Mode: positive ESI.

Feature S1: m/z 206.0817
120.0811 / 28 C8H10N+ (C3H2O3 lost)
132.0813 / 42 C9H10N+ (C2H2O3 lost)
136.0761 / 30 C8H10NO+ (C3H2O2 lost)
160.0765 / 67 C10H10NO+ (CH2O2 lost)
160.1125 / 25
162.0918 / 83 C10H12NO+ (CO2 lost)
164.0715 / 26 C9H10NO2+ (C2H2O lost)
178.0872 / 38 C10H12NO2+ (CO lost)
188.0714 / 35 C11H10NO2+ (H2O lost)
206.0821 / 100 precursor
ID: The ion is C11H12NO3+. CE 50.

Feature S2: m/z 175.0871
87.0444 / 52
107.0607 / 13 C6H7N2+ (C4H4O lost)
119.0860 / 14 C9H11+ (CN2O lost)
130.0656 / 23 C9H8N+ (CH3NO lost)
132.0449 / 21 C8H6NO+ (C2H5N lost)
133.1016 / 14
147.0811 / 14
157.0767 / 18 C10H9N2+ (H2O lost)
158.0607 / 60 C10H8NO+ (NH3 lost)
175.0874 / 100 precursor
ID: The ion is C10H11N2O+. CE 30.

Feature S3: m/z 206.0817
76.0761 / 25
120.0814 / 28 C8H10N+ (C3H2O3 lost)
132.0813 / 48 C9H10N+ (C2H2O3 lost)
136.0766 / 24 C8H10NO+ (C3H2O2 lost)
146.0609 / 31 C9H8NO+ (C2H4O2 lost)
160.0764 / 67 C10H10NO+ (CH2O2 lost)
162.0923 / 58 C10H12NO+ (CO2 lost)
178.0870 / 45 C10H12NO2+ (CO lost)
188.0715 / 43 C11H10NO2+ (H2O lost)
206.0825 / 100 precursor
ID: The ion is C11H12NO3+. CE 50.

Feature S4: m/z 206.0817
118.0656 / 31 C8H8N+ (C3H4O3 lost)
120.0813 / 44 C8H10N+ (C3H2O3 lost)
132.0815 / 58 C9H10N+ (C2H2O3 lost)
146.0610 / 44 C9H8NO+ (C2H4O2 lost)
160.0765 / 97 C10H10NO+ (CH2O2 lost)
162.0921 / 85 C10H12NO+ (CO2 lost)
164.0715 / 46 C9H10NO2+ (C2H2O lost)
178.0871 / 72 C10H12NO2+ (CO lost)
188.0717 / 41 C11H10NO2+ (H2O lost)
206.0821 / 100 precursor
ID: The ion is C11H12NO3+. CE 50.

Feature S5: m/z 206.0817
122.0607 / 28 C7H8NO+ (C4H4O2 lost)
132.0815 / 37 C9H10N+ (C2H2O3 lost)
136.0765 / 38 C8H10NO+ (C3H2O2 lost)
146.0607 / 38 C9H8NO+ (C2H4O2 lost)
160.0768 / 79 C10H10NO+ (CH2O2 lost)
162.0917 / 100 C10H12NO+ (CO2 lost)
164.0713 / 54 C9H10NO2+ (C2H2O lost)
178.0870 / 30 C10H12NO2+ (CO lost)
188.0716 / 38 C11H10NO2+ (H2O lost)
206.0817 / 99 precursor
ID: The ion is C11H12NO3+. CE 50.

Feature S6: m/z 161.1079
44.0497 / 3 C2H6N+
72.0447 / 2
85.0289 / 2
91.0547 / 2 C7H7+ (C3H6N2 lost)
105.0704 / 4 C8H9+ (C2H4N2 lost)
119.0860 / 3 C9H11+ (CH2N2 lost)
133.0654 / 9
133.1017 / 4
144.0813 / 11 C10H10N+ (NH3 lost)
161.1080 / 100 precursor
ID: C10H13N2+; most likely C10H12N2 as [M+H]+. No structure assigned. CE 20.
Ranked candidates for C10H12N2 [M+H]+: tolazoline, c1ccc(CC2=NCCN2)cc1 0.07; Tryptamine, NCCc1c[nH]c2ccccc12 0.04; not listed 0.89

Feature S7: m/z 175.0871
87.0443 / 46
91.0545 / 9 C7H7+ (C3H4N2O lost)
119.0859 / 14 C9H11+ (CN2O lost)
130.0656 / 28 C9H8N+ (CH3NO lost)
132.0449 / 23 C8H6NO+ (C2H5N lost)
147.0447 / 10
147.0809 / 17
157.0765 / 15 C10H9N2+ (H2O lost)
158.0606 / 59 C10H8NO+ (NH3 lost)
175.0873 / 100 precursor
ID: The ion is C10H11N2O+. CE 30.

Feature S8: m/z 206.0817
120.0813 / 50 C8H10N+ (C3H2O3 lost)
122.0605 / 31 C7H8NO+ (C4H4O2 lost)
132.0814 / 50 C9H10N+ (C2H2O3 lost)
136.0763 / 39 C8H10NO+ (C3H2O2 lost)
146.0608 / 33 C9H8NO+ (C2H4O2 lost)
160.0766 / 88 C10H10NO+ (CH2O2 lost)
162.0920 / 100 C10H12NO+ (CO2 lost)
164.0714 / 46 C9H10NO2+ (C2H2O lost)
178.0871 / 46 C10H12NO2+ (CO lost)
206.0817 / 90 precursor
ID: C11H12NO3+; most likely C11H11NO3 as [M+H]+. No structure assigned. CE 50.

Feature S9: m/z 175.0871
87.0443 / 47
107.0607 / 11 C6H7N2+ (C4H4O lost)
119.0860 / 12 C9H11+ (CN2O lost)
130.0656 / 25 C9H8N+ (CH3NO lost)
132.0449 / 19 C8H6NO+ (C2H5N lost)
147.0810 / 17
157.0767 / 20 C10H9N2+ (H2O lost)
157.1070 / 10
158.0606 / 67 C10H8NO+ (NH3 lost)
175.0873 / 100 precursor
ID: The ion is C10H11N2O+. CE 30.

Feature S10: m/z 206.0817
120.0815 / 19 C8H10N+ (C3H2O3 lost)
132.0813 / 28 C9H10N+ (C2H2O3 lost)
146.0608 / 28 C9H8NO+ (C2H4O2 lost)
160.0763 / 55 C10H10NO+ (CH2O2 lost)
160.1129 / 23
162.0922 / 54 C10H12NO+ (CO2 lost)
164.0713 / 32 C9H10NO2+ (C2H2O lost)
178.0873 / 35 C10H12NO2+ (CO lost)
188.0711 / 21 C11H10NO2+ (H2O lost)
206.0820 / 100 precursor
ID: The ion is C11H12NO3+. CE 50.

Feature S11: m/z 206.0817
120.0812 / 26 C8H10N+ (C3H2O3 lost)
132.0815 / 41 C9H10N+ (C2H2O3 lost)
136.0762 / 28 C8H10NO+ (C3H2O2 lost)
146.0607 / 24 C9H8NO+ (C2H4O2 lost)
160.0764 / 79 C10H10NO+ (CH2O2 lost)
162.0921 / 74 C10H12NO+ (CO2 lost)
164.0713 / 32 C9H10NO2+ (C2H2O lost)
178.0869 / 39 C10H12NO2+ (CO lost)
188.0718 / 28 C11H10NO2+ (H2O lost)
206.0819 / 100 precursor
ID: The ion is C11H12NO3+. CE 50.

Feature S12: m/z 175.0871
87.0443 / 43
119.0607 / 18 C7H7N2+ (C3H4O lost)
119.0859 / 13 C9H11+ (CN2O lost)
130.0656 / 25 C9H8N+ (CH3NO lost)
132.0449 / 18 C8H6NO+ (C2H5N lost)
133.0765 / 13 C8H9N2+ (C2H2O lost)
147.0811 / 19
157.0766 / 15 C10H9N2+ (H2O lost)
158.0607 / 57 C10H8NO+ (NH3 lost)
175.0873 / 100 precursor
ID: The ion is C10H11N2O+. CE 30.

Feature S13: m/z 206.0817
120.0813 / 41 C8H10N+ (C3H2O3 lost)
132.0814 / 44 C9H10N+ (C2H2O3 lost)
136.0762 / 31 C8H10NO+ (C3H2O2 lost)
146.0608 / 35 C9H8NO+ (C2H4O2 lost)
160.0761 / 61 C10H10NO+ (CH2O2 lost)
162.0919 / 81 C10H12NO+ (CO2 lost)
164.0713 / 39 C9H10NO2+ (C2H2O lost)
178.0871 / 66 C10H12NO2+ (CO lost)
188.0714 / 36 C11H10NO2+ (H2O lost)
206.0818 / 100 precursor
ID: The ion is C11H12NO3+. CE 50.

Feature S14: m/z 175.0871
87.0443 / 49
119.0607 / 18 C7H7N2+ (C3H4O lost)
119.0859 / 14 C9H11+ (CN2O lost)
130.0656 / 29 C9H8N+ (CH3NO lost)
132.0448 / 19 C8H6NO+ (C2H5N lost)
147.0444 / 11
147.0809 / 16
157.0766 / 19 C10H9N2+ (H2O lost)
158.0606 / 64 C10H8NO+ (NH3 lost)
175.0872 / 100 precursor
ID: The ion is C10H11N2O+. CE 30.

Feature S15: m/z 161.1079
44.0497 / 4 C2H6N+
69.0338 / 2
99.0445 / 2
105.0702 / 5 C8H9+ (C2H4N2 lost)
119.0860 / 3 C9H11+ (CH2N2 lost)
133.0653 / 7
133.1017 / 6
143.0502 / 2
144.0813 / 10 C10H10N+ (NH3 lost)
161.1081 / 100 precursor
ID: C10H13N2+; most likely C10H12N2 as [M+H]+. No structure assigned. CE 20.
Ranked candidates for C10H12N2 [M+H]+: Tryptamine, NCCc1c[nH]c2ccccc12 0.09; tolazoline, c1ccc(CC2=NCCN2)cc1 0.03; not listed 0.88

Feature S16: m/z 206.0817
76.0760 / 36
132.0812 / 43 C9H10N+ (C2H2O3 lost)
136.0762 / 48 C8H10NO+ (C3H2O2 lost)
146.0609 / 27 C9H8NO+ (C2H4O2 lost)
160.0765 / 64 C10H10NO+ (CH2O2 lost)
162.0919 / 71 C10H12NO+ (CO2 lost)
164.0714 / 47 C9H10NO2+ (C2H2O lost)
178.0872 / 39 C10H12NO2+ (CO lost)
188.0714 / 33 C11H10NO2+ (H2O lost)
206.0820 / 100 precursor
ID: The ion is C11H12NO3+. CE 50.

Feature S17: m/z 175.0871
87.0444 / 51
91.0545 / 14 C7H7+ (C3H4N2O lost)
119.0608 / 20 C7H7N2+ (C3H4O lost)
130.0656 / 31 C9H8N+ (CH3NO lost)
132.0449 / 20 C8H6NO+ (C2H5N lost)
133.0765 / 18 C8H9N2+ (C2H2O lost)
147.0446 / 15
147.0808 / 21
158.0607 / 64 C10H8NO+ (NH3 lost)
175.0872 / 100 precursor
ID: The ion is C10H11N2O+. CE 30.

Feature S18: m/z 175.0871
87.0443 / 51
119.0608 / 10 C7H7N2+ (C3H4O lost)
119.0859 / 11 C9H11+ (CN2O lost)
130.0656 / 28 C9H8N+ (CH3NO lost)
132.0448 / 21 C8H6NO+ (C2H5N lost)
133.1016 / 10
147.0809 / 23
157.0765 / 16 C10H9N2+ (H2O lost)
158.0606 / 69 C10H8NO+ (NH3 lost)
175.0873 / 100 precursor
ID: The ion is C10H11N2O+. CE 30.

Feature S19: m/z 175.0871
87.0444 / 50
119.0609 / 29 C7H7N2+ (C3H4O lost)
130.0656 / 28 C9H8N+ (CH3NO lost)
132.0449 / 22 C8H6NO+ (C2H5N lost)
133.0766 / 22 C8H9N2+ (C2H2O lost)
147.0446 / 14
147.0809 / 19
157.0766 / 18 C10H9N2+ (H2O lost)
158.0607 / 63 C10H8NO+ (NH3 lost)
175.0874 / 100 precursor
ID: The ion is C10H11N2O+. CE 30.

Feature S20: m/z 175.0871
87.0443 / 53
119.0608 / 29 C7H7N2+ (C3H4O lost)
119.0858 / 15 C9H11+ (CN2O lost)
130.0656 / 27 C9H8N+ (CH3NO lost)
132.0448 / 19 C8H6NO+ (C2H5N lost)
133.0765 / 22 C8H9N2+ (C2H2O lost)
147.0810 / 19
157.0767 / 19 C10H9N2+ (H2O lost)
158.0607 / 62 C10H8NO+ (NH3 lost)
175.0872 / 100 precursor
ID: The ion is C10H11N2O+. CE 30.

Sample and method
MS platform: Thermo Orbitrap Exploris 480
Clinical group: ME/CFS patient
Extract: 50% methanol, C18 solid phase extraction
Material: feces
This injection: condition: MECFS; sample source: Fecal sample; chromatography: Reversed phase; CORTECS UPLC T3 (50 x 2.1mm, 1.6um)
Study: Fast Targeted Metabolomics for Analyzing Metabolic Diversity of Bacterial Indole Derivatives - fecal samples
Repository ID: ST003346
